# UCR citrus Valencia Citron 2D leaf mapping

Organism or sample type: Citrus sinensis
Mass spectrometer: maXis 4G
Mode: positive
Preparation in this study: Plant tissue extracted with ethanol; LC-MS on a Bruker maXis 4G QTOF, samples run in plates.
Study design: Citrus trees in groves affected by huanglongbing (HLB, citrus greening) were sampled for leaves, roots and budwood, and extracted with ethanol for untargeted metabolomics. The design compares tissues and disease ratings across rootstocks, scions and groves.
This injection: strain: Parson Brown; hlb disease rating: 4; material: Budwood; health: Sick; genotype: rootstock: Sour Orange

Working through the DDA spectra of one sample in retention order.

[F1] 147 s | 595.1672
177.0551; 66 C10H9O3+,
208.0375; 46,
271.0678; 50 C8H15O10+,
287.0539; 385 C15H11O6+,
288.0616; 80,
298.0466; 63,
301.0599; 76,
313.0672; 517,
314.0739; 59,
324.0625; 53,
325.0709; 114 C18H13O6+,
328.0551; 93,
337.0794; 67,
337.1085; 200 C20H17O5+,
339.0438; 80,
339.0857; 180 C19H15O6+,
343.0791; 879 C18H15O7+,
344.0779; 107,
353.0594; 52,
353.1033; 137 C20H17O6+,
367.0496; 67 C12H15O13+,
367.0818; 301 C20H15O7+,
368.0873; 112,
379.0781; 72,
381.0989; 65,
397.0937; 194,
409.0859; 123,
427.1032; 336 C22H19O9+,
445.1220; 159 C15H25O15+,
449.1105; 202 C21H21O11+,
450.1031; 45,
463.1220; 999 C22H23O11+,
464.1236; 176,
465.1280; 49,
480.0166; 46,
595.1689; 588 precursor
Result: Ion formula C27H31O15+; adduct and structure open. Confidence 1.00.

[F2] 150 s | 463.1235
151.0385; 28 C8H7O3+,
244.0723; 24,
284.0672; 26,
286.0447; 23,
298.0439; 28,
299.0517; 36,
300.0604; 53,
301.0681; 57 C16H13O6+,
310.0421; 25,
312.0624; 30,
313.0703; 372 C17H13O6+,
314.0735; 130,
315.0801; 43,
325.0672; 40,
327.0848; 50 C18H15O6+,
328.0558; 137,
338.0823; 55,
339.0889; 25,
343.0818; 681 C18H15O7+,
344.0861; 100,
345.0833; 29,
352.0654; 27,
353.0634; 21,
353.1060; 47,
355.0783; 33 C19H15O7+,
367.0803; 101 C20H15O7+ (C2H8O4 lost),
373.0925; 31 C19H17O8+ (C3H6O3 lost),
381.1004; 28,
391.0824; 32 C22H15O7+ (H8O4 lost),
397.0913; 54 C21H17O8+ (CH6O3 lost),
409.0922; 76 C22H17O8+ (3 H2O lost),
427.1021; 268 C22H19O9+ (2 H2O lost),
428.1003; 28,
445.1112; 215 C22H21O10+ (H2O lost),
446.1166; 66,
463.1239; 999 precursor
Result: Ion formula C22H23O11+; adduct and structure open. Class: Flavonoids. Confidence 1.00.

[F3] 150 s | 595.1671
145.0302; 16,
207.0700; 23,
287.0512; 18,
288.0527; 13,
301.0731; 26 C16H13O6+,
313.0156; 14,
313.0709; 144 C17H13O6+,
314.0772; 44,
315.0771; 17,
325.0700; 49 C18H13O6+,
327.0826; 44,
328.0544; 36,
329.0599; 18,
337.1071; 40 C20H17O5+,
343.0310; 14,
343.0802; 447 C18H15O7+,
344.0809; 71,
345.0880; 21,
353.0997; 35 C20H17O6+,
355.0763; 16,
367.0824; 44 C20H15O7+,
371.0793; 14,
373.0952; 56 C12H21O13+,
379.0785; 16,
385.0909; 14,
397.0949; 26,
409.0904; 34,
427.1011; 161 C22H19O9+,
428.1068; 46,
445.1133; 156 C22H21O10+,
446.1165; 51,
463.1232; 388 C22H23O11+,
464.1252; 85,
465.1316; 16,
475.1238; 20 C23H23O11+,
595.1672; 999 precursor
Result: Ion formula C27H31O15+; adduct and structure open. Class: Flavonoids. Confidence 1.00.

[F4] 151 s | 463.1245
151.0401; 20 C8H7O3+,
207.0627; 11,
243.0283; 16 C13H7O5+,
270.0496; 11,
286.0867; 14,
298.0463; 27,
299.0554; 18 C16H11O6+,
300.0630; 24,
311.0527; 23 C17H11O6+,
312.0601; 24,
313.0715; 200 C17H13O6+,
314.0791; 80,
325.0696; 29 C18H13O6+,
327.0858; 30 C18H15O6+,
328.0608; 61,
329.0576; 12,
338.0826; 13,
341.0671; 12 C18H13O7+,
343.0823; 217 C18H15O7+,
344.0843; 58,
345.0820; 11 C14H17O10+,
353.0671; 10 C19H13O7+,
353.1042; 47,
367.0827; 47 C20H15O7+ (C2H8O4 lost),
373.0934; 38 C19H17O8+ (C3H6O3 lost),
374.0950; 15,
381.0931; 22 C21H17O7+ (CH6O4 lost),
394.0698; 11,
397.0909; 35 C21H17O8+ (CH6O3 lost),
398.0933; 12,
409.0946; 38 C22H17O8+ (3 H2O lost),
427.1016; 101 C22H19O9+ (2 H2O lost),
428.1119; 17,
445.1107; 134 C22H21O10+ (H2O lost),
446.1201; 29,
463.1231; 999 precursor
Result: Ion formula C22H23O11+; adduct and structure open. Class: Flavonoids. Confidence 1.00.

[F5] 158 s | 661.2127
127.0390; 27,
137.0667; 22,
145.0259; 53,
145.0483; 26,
149.0584; 36,
175.0407; 43,
177.0545; 999 C10H9O3+,
178.0569; 109,
193.0593; 24,
201.0527; 52 C12H9O3+,
202.0498; 24,
219.0596; 25,
277.0918; 30,
289.0512; 29,
307.0895; 22,
321.0955; 29,
325.0796; 28,
325.1118; 87 C12H21O10+,
326.1046; 24,
337.1035; 154,
338.1067; 34,
339.1117; 22,
341.1056; 30,
355.1165; 340 C20H19O6+,
356.1234; 95,
373.1267; 558 C20H21O7+,
374.1383; 94,
422.3330; 22,
482.7912; 24,
487.1604; 23,
517.1751; 37,
535.1812; 92 C26H31O12+,
536.1854; 49,
549.5585; 22,
572.2087; 24,
661.2134; 27 precursor
Result: Ion formula C32H37O15+; adduct and structure open. Confidence 0.98.

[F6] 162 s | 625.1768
85.0287; 62 C4H5O2+,
127.0382; 26,
129.0539; 56 C6H9O3+,
147.0689; 22,
317.0653; 999 C16H13O7+,
318.0685; 175,
319.0743; 28,
479.1197; 152 C22H23O12+,
480.1246; 50,
622.0272; 124,
623.0311; 22
Result: Level 2: isorhamnetin-3-O-rutinoside | C28H32O16 | [M+H]+ | COc1cc(-c2oc3cc(O)cc(O)c3c(=O)c2OC2OC(COC3OC(C)C(O)C(O)C3O)C(O)C(O)C2O)ccc1O No standard was run, so an isomer is possible. Compound class: Flavonoids.

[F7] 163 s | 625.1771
147.0660; 31 C6H11O4+,
157.0989; 23,
302.0407; 21,
317.0643; 999 C16H13O7+,
317.9960; 27,
318.0314; 33,
318.0686; 113,
393.9766; 22,
479.1226; 89,
480.1234; 40,
539.9932; 49,
622.0287; 180,
623.0364; 47
Result: Formula C28H32O16, ion [M+H]+. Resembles isorhamnetin-3-O-rutinoside (COc1cc(-c2oc3cc(O)cc(O)c3c(=O)c2OC2OC(COC3OC(C)C(O)C(O)C3O)C(O)C(O)C2O)ccc1O) but not peak for peak; possibly an isomer. Ambiguous: Isorhamnetin 3-O-neohesperidoside (COc1cc(-c2oc3cc(O)cc(O)c3c(=O)c2OC2OC(CO)C(O)C(O)C2OC2OC(C)C(O)C(O)C2O)ccc1O) fits too. (Phenylpropanoids and polyketides / Flavonoids)

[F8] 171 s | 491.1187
117.0278; 21,
137.0603; 27,
145.0276; 193 C9H5O2+,
146.0353; 43,
149.0605; 45 C9H9O2+,
168.0910; 25,
177.0542; 999 C10H9O3+,
178.0589; 112,
268.0434; 20,
301.0764; 20
Result: Ion formula C23H23O12+; adduct and structure open. Class: Cinnamic acids and derivatives. Confidence 0.98.

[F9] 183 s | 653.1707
127.0384; 53 C6H7O3+,
145.0490; 70 C6H9O4+,
187.0619; 30,
332.0524; 107,
337.1089; 30,
347.0762; 999 C17H15O8+,
348.0789; 192,
349.0818; 39,
653.1714; 101 precursor
Result: Ion formula C29H33O17+; adduct and structure open. Confidence 1.00.

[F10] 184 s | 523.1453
119.0517; 32,
147.0421; 35,
175.0382; 100 C10H7O3+,
176.0401; 21,
179.0749; 21,
207.0651; 999 C11H11O4+,
208.0691; 76,
351.1090; 54 C17H19O8+,
369.1172; 124 C17H21O9+,
370.1217; 38,
498.4966; 48,
507.4985; 52
Result: Likely formula C24H26O13 ([M+H]+, ion C24H27O13+). Class: Organooxygen compounds. Confidence 0.98.

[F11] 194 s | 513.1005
105.0340; 101 C7H5O+,
137.0602; 62 C8H9O2+,
145.0262; 215 C7H6NaO2+,
149.0991; 41,
150.9856; 43 CH4NaO7+,
159.0006; 62,
166.9786; 51 CH4NaO8+,
177.0524; 356 C8H10NaO3+,
199.0338; 171,
223.0254; 40 C10H7O6+,
241.1327; 46,
274.1873; 41,
291.0964; 41 C17H16NaO3+,
323.1175; 40,
337.0526; 410,
338.0155; 55,
338.0536; 92,
346.0698; 98,
348.0606; 41,
371.0427; 40 C18H11O9+,
381.3543; 41,
391.0749; 41 C20H16NaO7+,
404.1278; 44,
420.0695; 40,
439.0498; 41,
444.4881; 44,
450.1295; 41,
471.0177; 41,
473.0223; 41,
486.0522; 47,
491.0202; 47,
492.1310; 40,
495.0848; 58 C23H20NaO11+ (H2O lost),
510.1503; 47,
510.1912; 46,
513.1016; 999 precursor
Result: Ion formula C23H22NaO12+; adduct and structure open. Confidence 0.91.

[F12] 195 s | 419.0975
105.0337; 999 C7H5O+,
106.0341; 108,
111.0090; 35,
123.0429; 43 C7H7O2+,
129.0179; 20,
197.0124; 21,
207.0762; 22,
251.0542; 85 C12H11O6+,
279.0126; 34,
279.0481; 241 C13H11O7+,
280.0557; 24,
281.0580; 28,
297.0623; 79 C13H13O8+,
298.0567; 20,
345.0615; 22,
383.0787; 45 C20H15O8+ (2 H2O lost),
384.0811; 21,
401.0833; 91 C20H17O9+ (H2O lost)
Result: Ion formula C20H19O10+; adduct and structure open. Class: Organooxygen compounds. Confidence 0.99.
